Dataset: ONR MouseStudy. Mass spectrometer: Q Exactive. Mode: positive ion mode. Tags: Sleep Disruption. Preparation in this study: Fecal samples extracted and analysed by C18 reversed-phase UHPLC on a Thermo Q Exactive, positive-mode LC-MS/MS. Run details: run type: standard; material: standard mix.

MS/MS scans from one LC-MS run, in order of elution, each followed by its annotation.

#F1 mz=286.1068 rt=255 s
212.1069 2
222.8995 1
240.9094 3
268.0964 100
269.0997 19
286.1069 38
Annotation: Composition C16H16NO4+; not identified further. Likely class: Coumarins and derivatives. Confidence 1.00.
Peaks:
268.0964: C16H14NO3+ (loss of H2O)
286.1069: precursor

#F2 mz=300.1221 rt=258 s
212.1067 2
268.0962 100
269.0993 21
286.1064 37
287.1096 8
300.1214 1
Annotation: Likely formula C17H17NO4 ([M+H]+, ion C17H18NO4+). Confidence 0.98.
Structure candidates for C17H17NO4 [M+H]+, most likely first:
COC(=O)c1cc2cc3c4c(c2oc1=O)CCCN4CCC3 (in silico) 0.20
something else 0.80
Peaks:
268.0962: C16H14NO3+ (loss of CH4O)
286.1064: C16H16NO4+ (loss of CH2)
300.1214: precursor

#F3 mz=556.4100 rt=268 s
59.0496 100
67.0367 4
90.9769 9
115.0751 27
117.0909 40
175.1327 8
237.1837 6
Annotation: Likely formula C27H54O10 ([M+NH4]+, ion C27H58NO10+). Likely class: Organooxygen compounds. Confidence 0.94.
Structure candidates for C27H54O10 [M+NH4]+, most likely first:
CC(O)COC(C)COC(C)COC(C)COC(C)COC(C)COC(C)COC(C)COCC1CO1 (in silico) 0.11
CC(CO)OCC(C)OCC(C)OCC(C)OCC(C)OCC(C)OCC(C)OCC(C)OCC1CO1 (in silico) 0.03
something else 0.86
Peaks:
59.0496: C3H7O+
115.0751: C6H11O2+
117.0909: C6H13O2+
175.1327: C9H19O3+
237.1837: C15H25O2+

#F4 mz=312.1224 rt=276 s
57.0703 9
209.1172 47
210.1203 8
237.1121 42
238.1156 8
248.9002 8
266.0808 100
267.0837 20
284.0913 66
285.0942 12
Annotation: Likely formula C18H17NO4 ([M+H]+, ion C18H18NO4+). Confidence 0.94.
Peaks:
57.0703: C4H9+
266.0808: C16H12NO3+ (loss of C2H6O)
284.0913: C16H14NO4+ (loss of C2H4)

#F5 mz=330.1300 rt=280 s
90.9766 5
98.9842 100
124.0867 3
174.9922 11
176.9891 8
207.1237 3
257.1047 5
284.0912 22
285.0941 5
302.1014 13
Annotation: No confident match or formula.

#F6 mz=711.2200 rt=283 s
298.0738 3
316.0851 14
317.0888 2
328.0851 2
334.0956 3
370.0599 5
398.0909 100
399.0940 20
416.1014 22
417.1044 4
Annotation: Unknown.

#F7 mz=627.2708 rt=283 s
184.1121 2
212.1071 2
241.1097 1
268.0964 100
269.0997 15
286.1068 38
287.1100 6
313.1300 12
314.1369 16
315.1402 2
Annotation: Composition C36H39N2O8+; not identified further. Likely class: Coumarins and derivatives. Confidence 0.99.
Structure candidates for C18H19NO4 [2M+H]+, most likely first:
Coumarin 314, CCOC(=O)c1cc2cc3c4c(c2oc1=O)CCCN4CCC3 0.30
something else 0.70
Peaks:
268.0964: C16H14NO3+
286.1068: C16H16NO4+
313.1300: C15H21O7+
314.1369: C18H20NO4+

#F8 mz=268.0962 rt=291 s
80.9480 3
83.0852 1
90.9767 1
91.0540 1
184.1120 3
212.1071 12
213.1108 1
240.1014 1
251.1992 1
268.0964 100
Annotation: Composition C16H14NO3+; not identified further. Likely class: Coumarins and derivatives. Confidence 0.99.
Structure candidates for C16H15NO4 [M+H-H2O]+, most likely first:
Coumarin 343, O=C(O)c1cc2cc3c4c(c2oc1=O)CCCN4CCC3 0.30
something else 0.70
Peaks:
91.0540: C7H7+ (loss of C9H7NO3)
184.1120: C13H14N+ (loss of C3O3)
212.1071: C14H14NO+ (loss of C2O2)
240.1014: C15H14NO2+ (loss of CO)
268.0964: precursor

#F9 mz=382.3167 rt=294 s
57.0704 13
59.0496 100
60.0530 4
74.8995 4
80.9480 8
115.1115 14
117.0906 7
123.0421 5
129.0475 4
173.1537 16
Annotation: Likely formula C19H40O6 ([M+NH4]+, ion C19H44NO6+). Likely class: Organooxygen compounds. Confidence 0.96.
Structure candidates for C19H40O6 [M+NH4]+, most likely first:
5,8,11,14-tetramethyl-4,7,10,13,16-pentaoxaicosan-2-ol, CCCCOCC(C)OCC(C)OCC(C)OCC(C)OCC(C)O 0.21
CCCCOC(C)COC(C)COC(C)COC(C)COC(C)CO 0.10
CC(C)COC(C)COC(C)COC(C)COC(C)COC(C)CO 0.06
something else 0.63
Peaks:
57.0704: C4H9+
59.0496: C3H7O+
115.1115: C7H15O+
117.0906: C6H13O2+
173.1537: C10H21O2+

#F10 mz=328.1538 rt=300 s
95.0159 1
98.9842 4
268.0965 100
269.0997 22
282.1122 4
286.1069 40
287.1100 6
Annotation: Likely formula C19H21NO4 ([M+H]+, ion C19H22NO4+). Confidence 0.98.
Structure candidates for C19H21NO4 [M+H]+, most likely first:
CC(C)OC(=O)c1cc2cc3c4c(c2oc1=O)CCCN4CCC3 0.46
CCCOC(=O)c1cc2cc3c4c(c2oc1=O)CCCN4CCC3 (in silico) 0.03
something else 0.51
Peaks:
268.0965: C16H14NO3+ (loss of C3H8O)
286.1069: C16H16NO4+ (loss of C3H6)

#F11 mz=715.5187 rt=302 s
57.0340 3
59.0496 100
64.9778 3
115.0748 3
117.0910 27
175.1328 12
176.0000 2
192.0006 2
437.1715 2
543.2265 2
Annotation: [M+H]+ of C36H74O13: PPG (12), CC(O)COC(C)COC(C)COC(C)COC(C)COC(C)COC(C)COC(C)COC(C)COC(C)COC(C)COC(C)CO. Confidence 0.95.
Structure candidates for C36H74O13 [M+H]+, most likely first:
PPG (12), CC(O)COC(C)COC(C)COC(C)COC(C)COC(C)COC(C)COC(C)COC(C)COC(C)COC(C)COC(C)CO 0.95
something else 0.05
Peaks:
59.0496: C3H7O+
117.0910: C6H13O2+
175.1328: C9H19O3+

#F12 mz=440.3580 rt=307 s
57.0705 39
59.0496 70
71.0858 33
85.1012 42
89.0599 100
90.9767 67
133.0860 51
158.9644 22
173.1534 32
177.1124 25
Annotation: Likely formula C22H46O7 ([M+NH4]+, ion C22H50NO7+). Likely class: Organooxygen compounds. Confidence 0.95.
Structure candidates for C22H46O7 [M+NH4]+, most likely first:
CCCCCCCCCCOCCOCCOCCOCCOCCOCCO 0.44
CC(C)CCCCCCCOCCOCCOCCOCCOCCOCCO 0.07
something else 0.49
Peaks:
57.0705: C4H9+
59.0496: C3H7O+
71.0858: C5H11+
85.1012: C6H13+
89.0599: C4H9O2+
133.0860: C6H13O3+
173.1534: C10H21O2+
177.1124: C8H17O4+

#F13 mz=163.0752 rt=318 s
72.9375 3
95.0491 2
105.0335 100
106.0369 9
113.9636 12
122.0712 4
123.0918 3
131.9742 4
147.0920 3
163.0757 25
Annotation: Composition C10H11O2+; not identified further. Possibly formed in the source. Confidence 1.00.
Peaks:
105.0335: C7H5O+ (loss of C3H6O)
163.0757: precursor

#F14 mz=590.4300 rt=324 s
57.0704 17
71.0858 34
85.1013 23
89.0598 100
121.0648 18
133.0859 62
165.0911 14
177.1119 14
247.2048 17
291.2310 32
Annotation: Likely formula C31H56O9 ([M+NH4]+, ion C31H60NO9+). Likely class: Phenol ethers. Confidence 0.97.
Structure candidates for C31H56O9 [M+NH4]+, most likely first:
CCCCCCCCCc1ccc(OCCOCCOCCOCCOCCOCCOCCOCCO)cc1 0.42
CCCCCCC(C)(C)c1ccc(OCCOCCOCCOCCOCCOCCOCCOCCO)cc1 0.07
CCC(C)CCC(CC)c1ccc(OCCOCCOCCOCCOCCOCCOCCOCCO)cc1 0.03
something else 0.48
Peaks:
57.0704: C4H9+
71.0858: C5H11+
85.1013: C6H13+
121.0648: C8H9O+
165.0911: C10H13O2+
247.2048: C17H27O+
291.2310: C19H31O2+

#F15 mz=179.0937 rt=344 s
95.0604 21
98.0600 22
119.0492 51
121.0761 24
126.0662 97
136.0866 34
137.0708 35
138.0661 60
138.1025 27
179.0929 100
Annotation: Composition C8H11N4O+; not identified further. Confidence 0.94.
Peaks:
95.0604: C5H7N2+ (loss of C3H4N2O)
98.0600: C5H8NO+ (loss of C3H3N3)
121.0761: C7H9N2+ (loss of CH2N2O)
126.0662: C5H8N3O+ (loss of C3H3N)
136.0866: C7H10N3+ (loss of HNCO)
137.0708: C7H9N2O+ (loss of CH2N2)
138.0661: C6H8N3O+ (loss of C2H3N)
179.0929: precursor
